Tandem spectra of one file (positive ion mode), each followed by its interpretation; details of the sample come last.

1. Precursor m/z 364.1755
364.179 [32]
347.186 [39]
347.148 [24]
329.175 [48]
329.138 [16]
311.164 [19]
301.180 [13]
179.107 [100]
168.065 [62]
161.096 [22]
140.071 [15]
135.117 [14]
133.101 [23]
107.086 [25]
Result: Composition C19H26NO6+; not identified further. It comes off at 7.3 min.
Fragment ions: m/z 107.086 C8H11+ | m/z 133.101 C10H13+ | m/z 135.117 C10H15+ | m/z 161.096 C11H13O+ | m/z 168.065 C8H10NO3+ | m/z 179.107 C11H15O2+ | m/z 329.138 C19H21O5+ (H2O + NH3 lost) | m/z 347.148 C19H23O6+ (NH3 lost) | m/z 364.179 C19H26NO6+ precursor

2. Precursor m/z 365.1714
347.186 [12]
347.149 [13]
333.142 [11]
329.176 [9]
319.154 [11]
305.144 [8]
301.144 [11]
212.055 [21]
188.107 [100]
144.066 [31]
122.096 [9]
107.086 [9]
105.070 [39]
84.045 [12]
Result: Ion C18H25N2O6+, likely [M+H]+ of C18H24N2O6; structure open. Class: Carboxylic acids and derivatives. It comes off at 6.2 min.
Fragment ions: m/z 84.045 C4H6NO+ | m/z 105.070 C8H9+ | m/z 107.086 C8H11+ | m/z 122.096 C8H12N+ | m/z 144.066 C6H10NO3+ | m/z 188.107 C12H14NO+ | m/z 212.055 C9H10NO5+

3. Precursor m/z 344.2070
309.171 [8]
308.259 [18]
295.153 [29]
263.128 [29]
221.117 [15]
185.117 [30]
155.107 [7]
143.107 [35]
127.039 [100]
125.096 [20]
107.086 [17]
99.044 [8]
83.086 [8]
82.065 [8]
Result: Ion C17H30NO6+, likely [M+NH4]+ of C17H26O6; structure open. It comes off at 7.2 min.
Fragment ions: m/z 83.086 C6H11+ | m/z 99.044 C5H7O2+ | m/z 107.086 C8H11+ | m/z 125.096 C8H13O+ | m/z 127.039 C6H7O3+ | m/z 143.107 C8H15O2+ | m/z 155.107 C9H15O2+ | m/z 185.117 C10H17O3+ | m/z 263.128 C15H19O4+ (C2H11NO2 lost) | m/z 295.153 C16H23O5+ (CH7NO lost) | m/z 309.171 C17H25O5+ (H2O + NH3 lost)

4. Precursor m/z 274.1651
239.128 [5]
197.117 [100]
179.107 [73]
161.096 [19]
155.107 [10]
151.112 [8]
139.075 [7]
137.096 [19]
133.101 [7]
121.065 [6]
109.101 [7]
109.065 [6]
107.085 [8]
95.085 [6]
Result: Ion C13H24NO5+, likely [M+NH4]+ of C13H20O5; structure open. It comes off at 6.2 min.
Fragment ions: m/z 95.085 C7H11+ | m/z 107.085 C8H11+ | m/z 109.065 C7H9O+ | m/z 109.101 C8H13+ | m/z 121.065 C8H9O+ | m/z 133.101 C10H13+ | m/z 137.096 C9H13O+ | m/z 139.075 C8H11O2+ | m/z 151.112 C10H15O+ | m/z 155.107 C9H15O2+ | m/z 161.096 C11H13O+ | m/z 179.107 C11H15O2+ (C2H9NO3 lost) | m/z 197.117 C11H17O3+ (C2H7NO2 lost) | m/z 239.128 C13H19O4+ (H2O + NH3 lost)

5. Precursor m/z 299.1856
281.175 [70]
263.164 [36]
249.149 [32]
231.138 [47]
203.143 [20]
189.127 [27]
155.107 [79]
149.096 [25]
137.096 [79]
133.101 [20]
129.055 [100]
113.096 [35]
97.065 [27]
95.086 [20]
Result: Composition C16H27O5+; not identified further. It comes off at 6.6 min.
Fragment ions: m/z 95.086 C7H11+ | m/z 97.065 C6H9O+ | m/z 113.096 C7H13O+ | m/z 129.055 C6H9O3+ | m/z 133.101 C10H13+ | m/z 137.096 C9H13O+ | m/z 149.096 C10H13O+ | m/z 155.107 C9H15O2+ | m/z 189.127 C13H17O+ | m/z 203.143 C14H19O+ (C2H8O4 lost) | m/z 231.138 C15H19O2+ (CH8O3 lost) | m/z 249.149 C15H21O3+ (CH6O2 lost) | m/z 263.164 C16H23O3+ (2 H2O lost) | m/z 281.175 C16H25O4+ (H2O lost)

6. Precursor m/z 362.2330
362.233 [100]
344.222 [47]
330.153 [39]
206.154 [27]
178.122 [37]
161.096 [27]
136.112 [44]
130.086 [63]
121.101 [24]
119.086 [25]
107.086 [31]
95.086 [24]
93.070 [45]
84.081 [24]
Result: Ion C21H32NO4+, likely [M+H]+ of C21H31NO4; structure open. It comes off at 7.0 min.
Fragment ions: m/z 84.081 C5H10N+ | m/z 93.070 C7H9+ | m/z 95.086 C7H11+ | m/z 107.086 C8H11+ | m/z 119.086 C9H11+ | m/z 121.101 C9H13+ | m/z 130.086 C6H12NO2+ | m/z 136.112 C9H14N+ | m/z 161.096 C11H13O+ | m/z 178.122 C11H16NO+ | m/z 206.154 C13H20NO+ | m/z 344.222 C21H30NO3+ (H2O lost) | m/z 362.233 C21H32NO4+ precursor

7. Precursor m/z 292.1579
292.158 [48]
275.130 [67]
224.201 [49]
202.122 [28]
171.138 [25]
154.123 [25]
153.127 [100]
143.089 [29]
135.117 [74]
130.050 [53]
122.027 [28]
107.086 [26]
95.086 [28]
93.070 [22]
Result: Ion C13H26NO4S+, likely [M+H]+ of C13H25NO4S; structure open. Class: Carboxylic acids and derivatives. It comes off at 6.6 min.
Fragment ions: m/z 93.070 C7H9+ | m/z 95.086 C7H11+ | m/z 107.086 C8H11+ | m/z 122.027 C3H8NO2S+ | m/z 130.050 C5H8NO3+ | m/z 135.117 C10H15+ | m/z 143.089 C8H15S+ | m/z 153.127 C10H17O+ | m/z 154.123 C9H16NO+ | m/z 171.138 C10H19O2+ | m/z 202.122 C13H16NO+ (H10O3S lost) | m/z 275.130 C13H23O4S+ (NH3 lost) | m/z 292.158 C13H26NO4S+ precursor

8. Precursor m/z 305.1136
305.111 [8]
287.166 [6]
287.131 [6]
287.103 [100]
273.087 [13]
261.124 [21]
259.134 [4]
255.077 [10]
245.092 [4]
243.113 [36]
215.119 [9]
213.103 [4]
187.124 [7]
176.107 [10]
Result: Ion C15H17N2O5+, likely [M+H]+ of C15H16N2O5; structure open. It comes off at 6.1 min.
Fragment ions: m/z 176.107 C11H14NO+ | m/z 215.119 C13H15N2O+ (C2H2O4 lost) | m/z 243.113 C14H15N2O2+ (CH2O3 lost) | m/z 245.092 C13H13N2O3+ (C2H4O2 lost) | m/z 255.077 C14H11N2O3+ (CH6O2 lost) | m/z 261.124 C14H17N2O3+ (CO2 lost) | m/z 273.087 C14H13N2O4+ (CH4O lost) | m/z 287.103 C15H15N2O4+ (H2O lost) | m/z 305.111 C15H17N2O5+ precursor

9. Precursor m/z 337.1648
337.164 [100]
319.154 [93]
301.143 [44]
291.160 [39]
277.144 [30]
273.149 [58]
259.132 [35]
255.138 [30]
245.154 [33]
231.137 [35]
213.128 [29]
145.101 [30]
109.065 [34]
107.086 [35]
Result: Composition C18H25O6+; not identified further. It comes off at 6.0 min.
Fragment ions: m/z 107.086 C8H11+ | m/z 109.065 C7H9O+ | m/z 145.101 C11H13+ | m/z 213.128 C15H17O+ | m/z 231.137 C15H19O2+ | m/z 245.154 C16H21O2+ (C2H4O4 lost) | m/z 255.138 C17H19O2+ (CH6O4 lost) | m/z 259.132 C16H19O3+ (C2H6O3 lost) | m/z 273.149 C17H21O3+ (CH2O2 + H2O lost) | m/z 277.144 C16H21O4+ (C2H4O2 lost) | m/z 291.160 C17H23O4+ (CH2O2 lost) | m/z 301.143 C18H21O4+ (2 H2O lost) | m/z 319.154 C18H23O5+ (H2O lost) | m/z 337.164 C18H25O6+ precursor

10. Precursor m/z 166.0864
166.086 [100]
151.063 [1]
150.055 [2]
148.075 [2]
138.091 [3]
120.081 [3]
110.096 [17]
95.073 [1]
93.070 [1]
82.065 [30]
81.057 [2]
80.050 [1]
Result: Composition C9H12NO2+; not identified further. It comes off at 6.6 min.
Fragment ions: m/z 82.065 C5H8N+ (C4H4O2 lost) | m/z 110.096 C7H12N+ (C2O2 lost) | m/z 120.081 C8H10N+ (CH2O2 lost) | m/z 138.091 C8H12NO+ (CO lost) | m/z 148.075 C9H10NO+ (H2O lost) | m/z 150.055 C8H8NO2+ (CH4 lost) | m/z 166.086 C9H12NO2+ precursor

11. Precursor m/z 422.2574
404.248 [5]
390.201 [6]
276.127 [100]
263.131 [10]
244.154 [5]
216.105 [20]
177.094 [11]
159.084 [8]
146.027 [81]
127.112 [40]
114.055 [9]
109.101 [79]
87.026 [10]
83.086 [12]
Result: Ion C20H40NO6S+, likely [M+H]+ of C20H39NO6S; structure open. Class: Carboxylic acids and derivatives. It comes off at 7.4 min.
Fragment ions: m/z 83.086 C6H11+ | m/z 87.026 C4H7S+ | m/z 109.101 C8H13+ | m/z 114.055 C5H8NO2+ | m/z 127.112 C8H15O+ | m/z 146.027 C5H8NO2S+ | m/z 159.084 C8H15OS+ | m/z 177.094 C8H17O2S+ | m/z 216.105 C10H18NO2S+ | m/z 244.154 C12H22NO4+ | m/z 263.131 C12H23O4S+ | m/z 276.127 C12H22NO4S+ | m/z 404.248 C20H38NO5S+ (H2O lost)

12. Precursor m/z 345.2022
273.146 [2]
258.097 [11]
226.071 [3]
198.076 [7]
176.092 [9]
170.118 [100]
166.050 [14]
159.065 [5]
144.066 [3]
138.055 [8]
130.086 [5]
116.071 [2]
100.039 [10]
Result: Ion C16H29N2O6+, likely [M+H]+ of C16H28N2O6; structure open. Class: Carboxylic acids and derivatives. It comes off at 6.3 min.
Fragment ions: m/z 100.039 C4H6NO2+ | m/z 130.086 C6H12NO2+ | m/z 138.055 C7H8NO2+ | m/z 159.065 C7H11O4+ | m/z 166.050 C8H8NO3+ | m/z 170.118 C9H16NO2+ | m/z 176.092 C7H14NO4+ | m/z 198.076 C9H12NO4+ | m/z 258.097 C11H16NO6+ (C5H13N lost)

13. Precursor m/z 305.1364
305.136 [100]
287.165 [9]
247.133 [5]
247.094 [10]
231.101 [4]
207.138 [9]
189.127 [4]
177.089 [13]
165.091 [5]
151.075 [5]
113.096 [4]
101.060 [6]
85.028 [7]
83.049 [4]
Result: Ion C15H22NaO5+, likely [M+Na]+ of C15H22O5; structure open. It comes off at 6.6 min.
Fragment ions: m/z 83.049 C5H7O+ | m/z 85.028 C4H5O2+ | m/z 101.060 C5H9O2+ | m/z 113.096 C7H13O+ | m/z 151.075 C9H11O2+ | m/z 165.091 C10H13O2+ | m/z 177.089 C9H14NaO2+ | m/z 189.127 C13H17O+ | m/z 207.138 C13H19O2+ (C2H3NaO3 lost) | m/z 231.101 C14H15O3+ (CH7NaO2 lost) | m/z 247.094 C12H16NaO4+ (C3H6O lost) | m/z 247.133 C15H19O3+ (H3NaO2 lost) | m/z 305.136 C15H22NaO5+ precursor

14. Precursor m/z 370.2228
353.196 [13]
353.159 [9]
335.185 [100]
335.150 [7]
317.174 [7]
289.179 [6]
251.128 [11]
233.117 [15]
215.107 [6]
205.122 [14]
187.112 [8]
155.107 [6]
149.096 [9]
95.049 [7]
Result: Ion C19H32NO6+, likely [M+NH4]+ of C19H28O6; structure open. It comes off at 7.4 min.
Fragment ions: m/z 95.049 C6H7O+ | m/z 149.096 C10H13O+ | m/z 155.107 C9H15O2+ | m/z 187.112 C13H15O+ | m/z 205.122 C13H17O2+ | m/z 251.128 C14H19O4+ | m/z 289.179 C18H25O3+ (CH7NO3 lost) | m/z 317.174 C19H25O4+ (2 H2O + NH3 lost) | m/z 335.185 C19H27O5+ (H2O + NH3 lost) | m/z 353.196 C19H29O6+ (NH3 lost)

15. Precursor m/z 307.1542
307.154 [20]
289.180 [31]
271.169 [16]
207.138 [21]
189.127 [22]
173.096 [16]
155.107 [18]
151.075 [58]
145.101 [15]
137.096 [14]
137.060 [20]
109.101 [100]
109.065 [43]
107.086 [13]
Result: Ion C17H23O5+, likely [M+H]+ of C17H22O5; structure open. It comes off at 6.7 min.
Fragment ions: m/z 107.086 C8H11+ | m/z 109.065 C7H9O+ | m/z 109.101 C8H13+ | m/z 137.060 C8H9O2+ | m/z 137.096 C9H13O+ | m/z 145.101 C11H13+ | m/z 151.075 C9H11O2+ | m/z 155.107 C9H15O2+ | m/z 173.096 C12H13O+ | m/z 189.127 C13H17O+ | m/z 207.138 C13H19O2+ | m/z 307.154 C17H23O5+ precursor
Ranked candidates for C17H22O5 [M+H]+: 9% Tenulin, CC1CC2OC(=O)C3(C)C2C(OC3(C)O)C2(C)C(=O)C=CC12 | 4% Arnicolide A, CC(=O)OC1C2C(CC(C)C3C=CC(=O)C31C)OC(=O)C2C | 87% not listed

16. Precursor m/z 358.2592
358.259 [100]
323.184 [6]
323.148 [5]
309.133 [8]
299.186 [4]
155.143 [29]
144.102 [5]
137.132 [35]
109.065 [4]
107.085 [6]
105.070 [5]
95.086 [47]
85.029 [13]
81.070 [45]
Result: Composition C19H36NO5+; not identified further. It comes off at 7.6 min.
Fragment ions: m/z 81.070 C6H9+ | m/z 85.029 C4H5O2+ | m/z 95.086 C7H11+ | m/z 105.070 C8H9+ | m/z 107.085 C8H11+ | m/z 109.065 C7H9O+ | m/z 137.132 C10H17+ | m/z 144.102 C7H14NO2+ | m/z 155.143 C10H19O+ | m/z 299.186 C16H27O5+ (C3H9N lost) | m/z 358.259 C19H36NO5+ precursor

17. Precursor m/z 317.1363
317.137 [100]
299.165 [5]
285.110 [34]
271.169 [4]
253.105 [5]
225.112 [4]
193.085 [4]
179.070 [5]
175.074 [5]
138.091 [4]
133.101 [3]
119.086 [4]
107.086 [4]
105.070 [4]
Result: Ion C16H22NaO5+, likely [M+Na]+ of C16H22O5; structure open. It comes off at 7.2 min.
Fragment ions: m/z 105.070 C8H9+ | m/z 107.086 C8H11+ | m/z 119.086 C9H11+ | m/z 133.101 C10H13+ | m/z 175.074 C9H12NaO2+ | m/z 179.070 C10H11O3+ | m/z 193.085 C11H13O3+ | m/z 225.112 C12H17O4+ (C4H5NaO lost) | m/z 253.105 C11H18NaO5+ (C5H4 lost) | m/z 285.110 C15H18NaO4+ (CH4O lost) | m/z 317.137 C16H22NaO5+ precursor

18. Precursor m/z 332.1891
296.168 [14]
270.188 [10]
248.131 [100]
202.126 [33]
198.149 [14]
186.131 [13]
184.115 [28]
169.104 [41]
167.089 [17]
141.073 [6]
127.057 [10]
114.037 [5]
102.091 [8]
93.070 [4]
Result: Ion C16H30NO4S+, likely [M+H]+ of C16H29NO4S; structure open. It comes off at 6.9 min.
Fragment ions: m/z 102.091 C5H12NO+ | m/z 114.037 C5H8NS+ | m/z 127.057 C7H11S+ | m/z 141.073 C8H13S+ | m/z 167.089 C10H15S+ | m/z 169.104 C10H17S+ | m/z 184.115 C10H18NS+ | m/z 186.131 C10H20NS+ | m/z 198.149 C11H20NO2+ | m/z 202.126 C10H20NOS+ | m/z 248.131 C11H22NO3S+ (C5H8O lost) | m/z 270.188 C15H28NOS+ (CH2O3 lost) | m/z 296.168 C16H26NO2S+ (2 H2O lost)

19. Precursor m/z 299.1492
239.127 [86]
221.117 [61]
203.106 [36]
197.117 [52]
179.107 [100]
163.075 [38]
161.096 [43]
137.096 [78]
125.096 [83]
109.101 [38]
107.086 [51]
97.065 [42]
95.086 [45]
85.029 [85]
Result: Ion C15H23O6+, likely [M+H]+ of C15H22O6; structure open. It comes off at 6.0 min.
Fragment ions: m/z 85.029 C4H5O2+ | m/z 95.086 C7H11+ | m/z 97.065 C6H9O+ | m/z 107.086 C8H11+ | m/z 109.101 C8H13+ | m/z 125.096 C8H13O+ | m/z 137.096 C9H13O+ | m/z 161.096 C11H13O+ | m/z 163.075 C10H11O2+ | m/z 179.107 C11H15O2+ | m/z 197.117 C11H17O3+ | m/z 203.106 C13H15O2+ (C2H8O4 lost) | m/z 221.117 C13H17O3+ (C2H6O3 lost) | m/z 239.127 C13H19O4+ (C2H4O2 lost)

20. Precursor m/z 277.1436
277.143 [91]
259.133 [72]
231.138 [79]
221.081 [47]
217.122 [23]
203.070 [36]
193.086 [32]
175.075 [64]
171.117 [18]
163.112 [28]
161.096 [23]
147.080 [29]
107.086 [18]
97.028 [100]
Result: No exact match. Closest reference: Terrecyclic Acid, C=C1C(=O)CC2C3CCC(C(=O)O)C12CC3(C)C ([M+H]+ 249.1485), shifted by +27.9949 (+CO). Ion C16H21O4+, neutral C16H20O4. The scaffold is a hypothesis. It comes off at 7.2 min.
Fragment ions: m/z 107.086 C8H11+ | m/z 147.080 C10H11O+ | m/z 161.096 C11H13O+ | m/z 163.112 C11H15O+ | m/z 171.117 C13H15+ | m/z 175.075 C11H11O2+ | m/z 193.086 C11H13O3+ (C5H8O lost) | m/z 203.070 C12H11O3+ (C4H10O lost) | m/z 217.122 C14H17O2+ (C2H4O2 lost) | m/z 221.081 C12H13O4+ (C4H8 lost) | m/z 231.138 C15H19O2+ (CH2O2 lost) | m/z 259.133 C16H19O3+ (H2O lost) | m/z 277.143 C16H21O4+ precursor

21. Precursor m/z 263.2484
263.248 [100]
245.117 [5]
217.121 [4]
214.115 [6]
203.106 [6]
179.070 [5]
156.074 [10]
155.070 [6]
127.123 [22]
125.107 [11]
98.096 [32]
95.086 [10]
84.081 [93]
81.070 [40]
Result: Composition C17H31N2+; not identified further. It comes off at 6.6 min.
Fragment ions: m/z 81.070 C6H9+ | m/z 84.081 C5H10N+ | m/z 95.086 C7H11+ | m/z 98.096 C6H12N+ | m/z 125.107 C7H13N2+ | m/z 127.123 C7H15N2+ | m/z 263.248 C17H31N2+ precursor

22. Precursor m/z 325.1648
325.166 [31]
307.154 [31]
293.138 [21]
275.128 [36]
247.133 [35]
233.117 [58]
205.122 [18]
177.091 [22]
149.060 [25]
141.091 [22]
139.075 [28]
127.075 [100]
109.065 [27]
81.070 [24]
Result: Ion C17H25O6+, likely [M+H]+ of C17H24O6; structure open. It comes off at 6.7 min.
Fragment ions: m/z 81.070 C6H9+ | m/z 109.065 C7H9O+ | m/z 127.075 C7H11O2+ | m/z 139.075 C8H11O2+ | m/z 141.091 C8H13O2+ | m/z 149.060 C9H9O2+ | m/z 177.091 C11H13O2+ | m/z 205.122 C13H17O2+ | m/z 233.117 C14H17O3+ (C3H8O3 lost) | m/z 247.133 C15H19O3+ (C2H6O3 lost) | m/z 275.128 C16H19O4+ (CH6O2 lost) | m/z 293.138 C16H21O5+ (CH4O lost) | m/z 307.154 C17H23O5+ (H2O lost) | m/z 325.166 C17H25O6+ precursor

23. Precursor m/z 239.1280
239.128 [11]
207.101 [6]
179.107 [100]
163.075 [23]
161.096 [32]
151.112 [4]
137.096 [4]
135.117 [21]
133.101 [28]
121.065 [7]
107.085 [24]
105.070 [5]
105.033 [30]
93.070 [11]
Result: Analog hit: Loliolide | CC1(C)CC(O)CC2(C)OC(=O)C=C12 | [M+H]+ | delta +42.0106 | +C2H2O. So [M+H]+ of C13H18O4. Probably an acetyl group added; the site is not known. The scaffold is a hypothesis. It comes off at 7.3 min.
Fragment ions: m/z 93.070 C7H9+ | m/z 105.070 C8H9+ | m/z 107.085 C8H11+ | m/z 121.065 C8H9O+ | m/z 133.101 C10H13+ | m/z 135.117 C10H15+ | m/z 137.096 C9H13O+ | m/z 151.112 C10H15O+ (C3H4O3 lost) | m/z 161.096 C11H13O+ (C2H6O3 lost) | m/z 163.075 C10H11O2+ (C3H8O2 lost) | m/z 179.107 C11H15O2+ (C2H4O2 lost) | m/z 239.128 C13H19O4+ precursor

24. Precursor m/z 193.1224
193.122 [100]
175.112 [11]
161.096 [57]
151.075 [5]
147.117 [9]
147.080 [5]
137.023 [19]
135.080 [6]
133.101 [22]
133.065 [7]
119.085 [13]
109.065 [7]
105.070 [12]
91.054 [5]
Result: Composition C12H17O2+; not identified further. It comes off at 6.4 min.
Fragment ions: m/z 91.054 C7H7+ | m/z 105.070 C8H9+ (C4H8O2 lost) | m/z 109.065 C7H9O+ (C5H8O lost) | m/z 119.085 C9H11+ (C3H6O2 lost) | m/z 133.065 C9H9O+ (C3H8O lost) | m/z 133.101 C10H13+ (C2H4O2 lost) | m/z 135.080 C9H11O+ (C3H6O lost) | m/z 147.080 C10H11O+ (C2H6O lost) | m/z 147.117 C11H15+ (CH2O2 lost) | m/z 151.075 C9H11O2+ (C3H6 lost) | m/z 161.096 C11H13O+ (CH4O lost) | m/z 175.112 C12H15O+ (H2O lost) | m/z 193.122 C12H17O2+ precursor

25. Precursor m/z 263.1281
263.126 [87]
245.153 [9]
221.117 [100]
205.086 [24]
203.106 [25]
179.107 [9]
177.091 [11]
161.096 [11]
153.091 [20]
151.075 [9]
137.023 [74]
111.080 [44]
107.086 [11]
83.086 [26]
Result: No confident match or formula. It comes off at 6.1 min.

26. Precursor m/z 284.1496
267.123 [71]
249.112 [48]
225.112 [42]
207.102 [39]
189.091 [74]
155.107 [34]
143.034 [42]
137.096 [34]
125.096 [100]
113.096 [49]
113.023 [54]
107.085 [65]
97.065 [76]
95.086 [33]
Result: Ion C14H22NO5+, likely [M+NH4]+ of C14H18O5; structure open. It comes off at 6.4 min.
Fragment ions: m/z 95.086 C7H11+ | m/z 97.065 C6H9O+ | m/z 107.085 C8H11+ | m/z 113.023 C5H5O3+ | m/z 113.096 C7H13O+ | m/z 125.096 C8H13O+ | m/z 137.096 C9H13O+ | m/z 143.034 C6H7O4+ | m/z 155.107 C9H15O2+ | m/z 189.091 C12H13O2+ (C2H9NO3 lost) | m/z 207.102 C12H15O3+ (C2H7NO2 lost) | m/z 225.112 C12H17O4+ (C2H5NO lost) | m/z 249.112 C14H17O4+ (H2O + NH3 lost) | m/z 267.123 C14H19O5+ (NH3 lost)

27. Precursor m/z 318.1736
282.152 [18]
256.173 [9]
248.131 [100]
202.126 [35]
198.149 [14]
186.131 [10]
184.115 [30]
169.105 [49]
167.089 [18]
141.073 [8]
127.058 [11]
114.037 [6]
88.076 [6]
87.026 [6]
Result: Ion C15H28NO4S+, likely [M+H]+ of C15H27NO4S; structure open. Class: Carboxylic acids and derivatives. It comes off at 6.3 min.
Fragment ions: m/z 87.026 C4H7S+ | m/z 88.076 C4H10NO+ | m/z 114.037 C5H8NS+ | m/z 127.058 C7H11S+ | m/z 141.073 C8H13S+ | m/z 167.089 C10H15S+ | m/z 169.105 C10H17S+ | m/z 184.115 C10H18NS+ | m/z 186.131 C10H20NS+ | m/z 198.149 C11H20NO2+ | m/z 202.126 C10H20NOS+ | m/z 248.131 C11H22NO3S+ (C4H6O lost) | m/z 256.173 C14H26NOS+ (CH2O3 lost) | m/z 282.152 C15H24NO2S+ (2 H2O lost)

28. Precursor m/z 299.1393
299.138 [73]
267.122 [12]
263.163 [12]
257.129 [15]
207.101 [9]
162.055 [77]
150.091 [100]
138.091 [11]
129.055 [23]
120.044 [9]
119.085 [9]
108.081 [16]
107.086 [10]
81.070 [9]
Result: Composition C17H19N2O3+; not identified further. It comes off at 7.5 min.
Fragment ions: m/z 81.070 C6H9+ | m/z 107.086 C8H11+ | m/z 108.081 C7H10N+ | m/z 119.085 C9H11+ | m/z 120.044 C7H6NO+ | m/z 129.055 C6H9O3+ | m/z 138.091 C8H12NO+ | m/z 150.091 C9H12NO+ | m/z 162.055 C9H8NO2+ | m/z 207.101 C12H15O3+ (C5H4N2 lost) | m/z 257.129 C15H17N2O2+ (C2H2O lost) | m/z 299.138 C17H19N2O3+ precursor

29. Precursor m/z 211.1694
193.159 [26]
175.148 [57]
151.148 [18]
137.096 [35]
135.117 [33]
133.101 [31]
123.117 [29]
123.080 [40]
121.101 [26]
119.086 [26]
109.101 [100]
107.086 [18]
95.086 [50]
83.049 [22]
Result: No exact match. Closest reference: 3-hydroxylauric acid, CCCCCCCCCC(O)CC(=O)O ([M+H-H2O]+ 199.1693), shifted by +12.0000 (+C). That gives C13H23O2+. Treat the relationship as a lead only. It comes off at 6.1 min.
Fragment ions: m/z 83.049 C5H7O+ | m/z 95.086 C7H11+ | m/z 107.086 C8H11+ | m/z 109.101 C8H13+ | m/z 121.101 C9H13+ (C4H10O2 lost) | m/z 123.080 C8H11O+ (C5H12O lost) | m/z 123.117 C9H15+ (C4H8O2 lost) | m/z 133.101 C10H13+ (C3H10O2 lost) | m/z 135.117 C10H15+ (C3H8O2 lost) | m/z 137.096 C9H13O+ (C4H10O lost) | m/z 151.148 C11H19+ (C2H4O2 lost) | m/z 175.148 C13H19+ (2 H2O lost) | m/z 193.159 C13H21O+ (H2O lost)

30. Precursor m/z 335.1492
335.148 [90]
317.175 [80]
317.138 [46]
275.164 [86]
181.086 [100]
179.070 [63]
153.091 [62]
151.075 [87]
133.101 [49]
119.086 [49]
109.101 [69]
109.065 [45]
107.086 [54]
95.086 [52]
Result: Composition C18H23O6+; not identified further. It comes off at 7.1 min.
Fragment ions: m/z 95.086 C7H11+ | m/z 107.086 C8H11+ | m/z 109.065 C7H9O+ | m/z 109.101 C8H13+ | m/z 119.086 C9H11+ | m/z 133.101 C10H13+ | m/z 151.075 C9H11O2+ | m/z 153.091 C9H13O2+ | m/z 179.070 C10H11O3+ | m/z 181.086 C10H13O3+ | m/z 317.138 C18H21O5+ (H2O lost) | m/z 335.148 C18H23O6+ precursor

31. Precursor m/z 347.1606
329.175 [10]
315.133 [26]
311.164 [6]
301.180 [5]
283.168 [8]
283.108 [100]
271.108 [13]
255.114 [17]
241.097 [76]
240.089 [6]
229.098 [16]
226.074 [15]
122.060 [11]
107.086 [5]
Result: Ion C18H23N2O5+, likely [M+H]+ of C18H22N2O5; structure open. It comes off at 6.9 min.
Fragment ions: m/z 107.086 C8H11+ | m/z 122.060 C7H8NO+ | m/z 226.074 C13H10N2O2+• | m/z 229.098 C13H13N2O2+ | m/z 241.097 C14H13N2O2+ | m/z 271.108 C15H15N2O3+ (C3H8O2 lost) | m/z 283.108 C16H15N2O3+ (C2H8O2 lost) | m/z 315.133 C17H19N2O4+ (CH4O lost)

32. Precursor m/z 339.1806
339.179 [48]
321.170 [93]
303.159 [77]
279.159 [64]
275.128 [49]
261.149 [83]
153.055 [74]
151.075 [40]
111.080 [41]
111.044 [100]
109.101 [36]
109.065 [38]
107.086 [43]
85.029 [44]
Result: Composition C18H27O6+; not identified further. It comes off at 6.3 min.
Fragment ions: m/z 85.029 C4H5O2+ | m/z 107.086 C8H11+ | m/z 109.065 C7H9O+ | m/z 109.101 C8H13+ | m/z 111.044 C6H7O2+ | m/z 111.080 C7H11O+ | m/z 151.075 C9H11O2+ | m/z 153.055 C8H9O3+ | m/z 261.149 C16H21O3+ (C2H6O3 lost) | m/z 275.128 C16H19O4+ (C2H8O2 lost) | m/z 279.159 C16H23O4+ (C2H4O2 lost) | m/z 303.159 C18H23O4+ (2 H2O lost) | m/z 321.170 C18H25O5+ (H2O lost) | m/z 339.179 C18H27O6+ precursor

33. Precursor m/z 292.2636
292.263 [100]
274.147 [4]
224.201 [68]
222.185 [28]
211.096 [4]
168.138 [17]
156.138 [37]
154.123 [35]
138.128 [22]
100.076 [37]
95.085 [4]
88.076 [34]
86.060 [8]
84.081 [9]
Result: Composition C19H34NO+; not identified further. It comes off at 7.2 min.
Fragment ions: m/z 84.081 C5H10N+ | m/z 86.060 C4H8NO+ | m/z 88.076 C4H10NO+ | m/z 95.085 C7H11+ | m/z 100.076 C5H10NO+ | m/z 138.128 C9H16N+ | m/z 154.123 C9H16NO+ | m/z 156.138 C9H18NO+ | m/z 168.138 C10H18NO+ | m/z 222.185 C14H24NO+ (C5H10 lost) | m/z 224.201 C14H26NO+ (C5H8 lost) | m/z 292.263 C19H34NO+ precursor

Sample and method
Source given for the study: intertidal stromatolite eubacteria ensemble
Mass spectrometer: Q Exactive
Study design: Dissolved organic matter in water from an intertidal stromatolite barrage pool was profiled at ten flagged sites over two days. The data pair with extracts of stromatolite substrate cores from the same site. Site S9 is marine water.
Run details: setting: marine water; material: pool water (dissolved organic matter); method: C18 reverse phase, positive ESI, Q Exactive; site: S9
Title: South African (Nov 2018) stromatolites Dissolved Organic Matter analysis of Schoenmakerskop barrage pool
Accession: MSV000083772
